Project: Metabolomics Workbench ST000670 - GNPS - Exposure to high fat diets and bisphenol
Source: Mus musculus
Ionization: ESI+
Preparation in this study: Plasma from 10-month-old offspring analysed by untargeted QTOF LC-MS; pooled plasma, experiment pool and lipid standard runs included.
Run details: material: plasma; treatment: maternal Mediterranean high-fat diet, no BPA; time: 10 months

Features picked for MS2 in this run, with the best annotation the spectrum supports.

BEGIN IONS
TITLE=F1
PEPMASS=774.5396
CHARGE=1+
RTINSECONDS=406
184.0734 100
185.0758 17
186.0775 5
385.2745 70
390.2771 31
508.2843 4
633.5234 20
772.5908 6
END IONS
Composition C45H77NO7P+; not identified further. (p = 0.99)

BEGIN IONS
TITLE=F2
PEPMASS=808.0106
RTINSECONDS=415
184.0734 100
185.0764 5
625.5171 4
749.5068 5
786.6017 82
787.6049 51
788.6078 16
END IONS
No annotation.

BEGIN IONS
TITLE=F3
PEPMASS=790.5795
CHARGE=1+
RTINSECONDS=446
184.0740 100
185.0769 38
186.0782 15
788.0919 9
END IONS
[M+H]+ of PC O-38:7, C46H80NO7P (rule-based lipid annotation). Only the total of carbons and double bonds is known.

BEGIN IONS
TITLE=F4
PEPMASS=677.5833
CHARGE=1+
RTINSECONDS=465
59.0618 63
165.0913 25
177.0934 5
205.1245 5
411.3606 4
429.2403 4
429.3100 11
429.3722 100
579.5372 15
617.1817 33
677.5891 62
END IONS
Composition C41H77N2O5+; not identified further. Another ion of the same compound would help confirm this. (p = 0.95)

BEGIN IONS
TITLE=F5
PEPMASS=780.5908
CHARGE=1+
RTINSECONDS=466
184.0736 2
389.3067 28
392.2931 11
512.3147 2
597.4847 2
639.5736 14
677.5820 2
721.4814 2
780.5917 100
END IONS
Composition C45H83NO7P+; not identified further. (p = 1.00)

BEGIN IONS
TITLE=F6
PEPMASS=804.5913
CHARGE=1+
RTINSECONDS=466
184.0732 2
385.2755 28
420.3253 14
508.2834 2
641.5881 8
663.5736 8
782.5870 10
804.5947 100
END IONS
Composition C47H83NO7P+; not identified further. (p = 0.95)

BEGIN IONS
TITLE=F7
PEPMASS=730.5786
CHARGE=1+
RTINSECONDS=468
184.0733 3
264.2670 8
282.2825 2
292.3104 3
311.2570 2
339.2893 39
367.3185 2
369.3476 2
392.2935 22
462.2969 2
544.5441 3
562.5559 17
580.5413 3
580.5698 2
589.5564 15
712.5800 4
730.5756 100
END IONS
Composition C41H81NO7P+; not identified further. (p = 1.00)

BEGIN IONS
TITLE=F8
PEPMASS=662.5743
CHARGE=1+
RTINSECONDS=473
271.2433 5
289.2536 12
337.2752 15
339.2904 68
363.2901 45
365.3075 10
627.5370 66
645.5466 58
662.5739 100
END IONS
Lipid: DG 18:1_20:3 (C41H72O5, [M+NH4]+).

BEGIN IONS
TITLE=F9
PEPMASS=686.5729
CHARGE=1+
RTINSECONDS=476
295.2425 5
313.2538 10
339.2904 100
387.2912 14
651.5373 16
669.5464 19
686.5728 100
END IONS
diacylglycerol; DG 18:1_22:5; C43H72O5; [M+NH4]+.

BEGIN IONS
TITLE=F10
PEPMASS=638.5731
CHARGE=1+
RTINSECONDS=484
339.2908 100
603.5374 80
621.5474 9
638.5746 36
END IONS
C39H76NO5+; most likely C39H72O5 as [M+NH4]+. No structure assigned. (p = 1.00)

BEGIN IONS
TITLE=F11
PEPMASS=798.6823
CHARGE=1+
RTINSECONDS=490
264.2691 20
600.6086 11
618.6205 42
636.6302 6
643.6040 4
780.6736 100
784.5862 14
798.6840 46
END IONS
Composition C47H92NO8+; not identified further. (p = 1.00)

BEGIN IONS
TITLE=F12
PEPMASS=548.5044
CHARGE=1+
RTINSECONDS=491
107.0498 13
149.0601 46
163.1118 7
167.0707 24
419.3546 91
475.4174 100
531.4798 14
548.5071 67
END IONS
Composition C35H66NO3+; not identified further. (p = 1.00)
